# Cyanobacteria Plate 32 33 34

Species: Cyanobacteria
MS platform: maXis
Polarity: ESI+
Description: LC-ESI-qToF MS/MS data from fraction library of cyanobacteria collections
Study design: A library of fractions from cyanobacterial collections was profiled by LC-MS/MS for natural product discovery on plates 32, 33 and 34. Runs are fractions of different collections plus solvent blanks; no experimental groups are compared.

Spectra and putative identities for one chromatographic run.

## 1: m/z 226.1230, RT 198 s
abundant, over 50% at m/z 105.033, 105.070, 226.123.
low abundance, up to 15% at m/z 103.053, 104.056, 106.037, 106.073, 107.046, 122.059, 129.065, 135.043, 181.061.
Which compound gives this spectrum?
Ion formula C15H16NO+; adduct and structure open. Class: Benzene and substituted derivatives.
Annotated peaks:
226.123 = C15H16NO+ (precursor)
122.059 = C7H8NO+
105.070 = C8H9+
105.033 = C7H5O+
103.053 = C8H7+

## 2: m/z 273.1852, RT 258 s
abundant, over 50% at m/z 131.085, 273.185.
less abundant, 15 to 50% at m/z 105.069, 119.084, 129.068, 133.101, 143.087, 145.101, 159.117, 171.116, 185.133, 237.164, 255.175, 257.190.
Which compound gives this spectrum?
Ion formula C18H25O2+; adduct and structure open.
Annotated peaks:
273.185 = C18H25O2+ (precursor)
255.175 = C18H23O+
237.164 = C18H21+
185.133 = C14H17+
171.116 = C13H15+
159.117 = C12H15+
145.101 = C11H13+
133.101 = C10H13+
131.085 = C10H11+
119.084 = C9H11+
105.069 = C8H9+

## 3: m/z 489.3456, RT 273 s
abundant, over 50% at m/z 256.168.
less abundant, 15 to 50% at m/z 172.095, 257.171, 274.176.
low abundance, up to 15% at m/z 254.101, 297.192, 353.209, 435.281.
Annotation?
C30H46N2NaO2+; most likely C15H23NO as [2M+Na]+. No structure assigned. Another ion of the same compound would help confirm this.
Annotated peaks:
297.192 = C17H26N2NaO+
274.176 = C15H25NNaO2+
254.101 = C13H15N2NaO2+•

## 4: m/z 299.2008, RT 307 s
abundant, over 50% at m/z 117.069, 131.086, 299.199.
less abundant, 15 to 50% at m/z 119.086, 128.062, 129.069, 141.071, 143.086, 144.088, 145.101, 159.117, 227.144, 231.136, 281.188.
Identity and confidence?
Ion formula C20H27O2+; adduct and structure open.
Annotated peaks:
299.199 = C20H27O2+ (precursor)
281.188 = C20H25O+
227.144 = C16H19O+
159.117 = C12H15+
145.101 = C11H13+
143.086 = C11H11+
141.071 = C11H9+
131.086 = C10H11+
129.069 = C10H9+
128.062 = C10H8+•
119.086 = C9H11+
117.069 = C9H9+

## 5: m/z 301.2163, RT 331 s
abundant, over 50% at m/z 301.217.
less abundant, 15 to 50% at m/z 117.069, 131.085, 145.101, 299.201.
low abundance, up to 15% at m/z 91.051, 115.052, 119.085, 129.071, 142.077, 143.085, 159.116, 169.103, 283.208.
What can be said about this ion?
Ion formula C20H29O2+; adduct and structure open.
Annotated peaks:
301.217 = C20H29O2+ (precursor)
159.116 = C12H15+
145.101 = C11H13+
143.085 = C11H11+
142.077 = C11H10+•
131.085 = C10H11+
129.071 = C10H9+
119.085 = C9H11+
117.069 = C9H9+

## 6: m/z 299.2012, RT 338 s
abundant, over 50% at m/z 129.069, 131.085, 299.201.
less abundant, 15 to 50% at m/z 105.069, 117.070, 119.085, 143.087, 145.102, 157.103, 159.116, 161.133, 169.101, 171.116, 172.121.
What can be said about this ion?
Ion formula C20H27O2+; adduct and structure open.
Annotated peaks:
299.201 = C20H27O2+ (precursor)
171.116 = C13H15+
169.101 = C13H13+
161.133 = C12H17+
159.116 = C12H15+
145.102 = C11H13+
131.085 = C10H11+
129.069 = C10H9+
119.085 = C9H11+
117.070 = C9H9+
105.069 = C8H9+

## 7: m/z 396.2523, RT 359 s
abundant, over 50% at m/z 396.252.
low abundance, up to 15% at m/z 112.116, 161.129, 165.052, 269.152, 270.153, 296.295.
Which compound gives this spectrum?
Ion formula C23H35NNaO3+; adduct and structure open. Another ion of the same compound would help confirm this.
Annotated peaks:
396.252 = C23H35NNaO3+ (precursor)
165.052 = C7H10NaO3+

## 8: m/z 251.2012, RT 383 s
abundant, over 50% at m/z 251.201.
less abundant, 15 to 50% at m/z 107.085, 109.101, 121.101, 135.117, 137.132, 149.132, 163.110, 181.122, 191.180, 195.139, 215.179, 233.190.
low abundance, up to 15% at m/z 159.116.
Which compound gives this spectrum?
C16H27O2+; most likely C16H26O2 as [M+H]+. No structure assigned.
Candidates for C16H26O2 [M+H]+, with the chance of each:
9% 3,7,10,11-tetramethyldodeca-2,4,10-trienoic acid, CC(C=CCC(C)CCC(C)=C(C)C)=CC(=O)O
7% 3,7,11-trimethyltrideca-2,4,10-trienoic acid, CCC(C)=CCCC(C)CC=CC(C)=CC(=O)O
4% Sclareolide, CC1(C)CCCC2(C)C1CCC1(C)OC(=O)CC12
80% other
Annotated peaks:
251.201 = C16H27O2+ (precursor)
233.190 = C16H25O+
215.179 = C16H23+
195.139 = C12H19O2+
191.180 = C14H23+
181.122 = C11H17O2+
149.132 = C11H17+
137.132 = C10H17+
135.117 = C10H15+
121.101 = C9H13+
109.101 = C8H13+
107.085 = C8H11+

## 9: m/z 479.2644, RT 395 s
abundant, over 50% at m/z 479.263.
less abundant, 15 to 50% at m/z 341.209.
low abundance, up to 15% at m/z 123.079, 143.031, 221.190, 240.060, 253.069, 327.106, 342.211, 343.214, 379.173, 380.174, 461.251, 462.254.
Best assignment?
C24H40NaO8+; most likely C24H40O8 as [M+Na]+. No structure assigned.
Annotated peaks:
479.263 = C24H40NaO8+ (precursor)
461.251 = C24H38NaO7+
379.173 = C18H28NaO7+
221.190 = C15H25O+
143.031 = C4H8NaO4+

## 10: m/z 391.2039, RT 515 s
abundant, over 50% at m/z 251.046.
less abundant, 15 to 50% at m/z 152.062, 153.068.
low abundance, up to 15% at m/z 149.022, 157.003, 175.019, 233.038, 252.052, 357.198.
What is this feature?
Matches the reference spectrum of Isodecyl diphenyl phosphate. Formula C22H31O4P, ion [M+H]+, structure CC(C)CCCCCCCOP(=O)(Oc1ccccc1)Oc1ccccc1.
Annotated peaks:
251.046 = C12H12O4P+
153.068 = C5H14O3P+
152.062 = C12H8+•

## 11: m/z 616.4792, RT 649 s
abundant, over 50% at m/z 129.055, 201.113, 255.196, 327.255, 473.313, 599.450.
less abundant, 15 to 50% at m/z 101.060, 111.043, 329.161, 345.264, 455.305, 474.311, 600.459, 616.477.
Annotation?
Ion formula C34H66NO8+; adduct and structure open. Class: Fatty Acyls.
Annotated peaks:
616.477 = C34H66NO8+ (precursor)
599.450 = C34H63O8+
473.313 = C25H45O8+
345.264 = C19H37O5+
329.161 = C16H25O7+
255.196 = C15H27O3+
201.113 = C10H17O4+
129.055 = C6H9O3+
111.043 = C6H7O2+
101.060 = C5H9O2+

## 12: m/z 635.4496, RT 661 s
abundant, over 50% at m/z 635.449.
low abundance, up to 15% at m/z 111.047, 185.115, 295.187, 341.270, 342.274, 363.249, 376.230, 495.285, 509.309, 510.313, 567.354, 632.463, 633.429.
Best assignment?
C35H64NaO8+; most likely C35H64O8 as [M+Na]+. No structure assigned.
Annotated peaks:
635.449 = C35H64NaO8+ (precursor)
509.309 = C26H46NaO8+
363.249 = C20H36NaO4+
341.270 = C20H37O4+
295.187 = C15H28NaO4+
185.115 = C8H18NaO3+

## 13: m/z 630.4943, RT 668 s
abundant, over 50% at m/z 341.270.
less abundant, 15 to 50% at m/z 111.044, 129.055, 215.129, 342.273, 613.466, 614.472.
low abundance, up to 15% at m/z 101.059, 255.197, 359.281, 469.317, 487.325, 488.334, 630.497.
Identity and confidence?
C35H68NO8+; most likely C35H64O8 as [M+NH4]+. No structure assigned.
Annotated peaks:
630.497 = C35H68NO8+ (precursor)
613.466 = C35H65O8+
487.325 = C26H47O8+
359.281 = C20H39O5+
341.270 = C20H37O4+
255.197 = C18H25N+•
215.129 = C11H19O4+
129.055 = C6H9O3+
111.044 = C6H7O2+
101.059 = C5H9O2+

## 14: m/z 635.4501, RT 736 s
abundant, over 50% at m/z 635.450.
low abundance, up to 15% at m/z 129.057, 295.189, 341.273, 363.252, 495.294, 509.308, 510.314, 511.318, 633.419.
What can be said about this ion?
C35H64NaO8+; most likely C35H64O8 as [M+Na]+. No structure assigned.
Annotated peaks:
635.450 = C35H64NaO8+ (precursor)
509.308 = C26H46NaO8+
495.294 = C25H44NaO8+
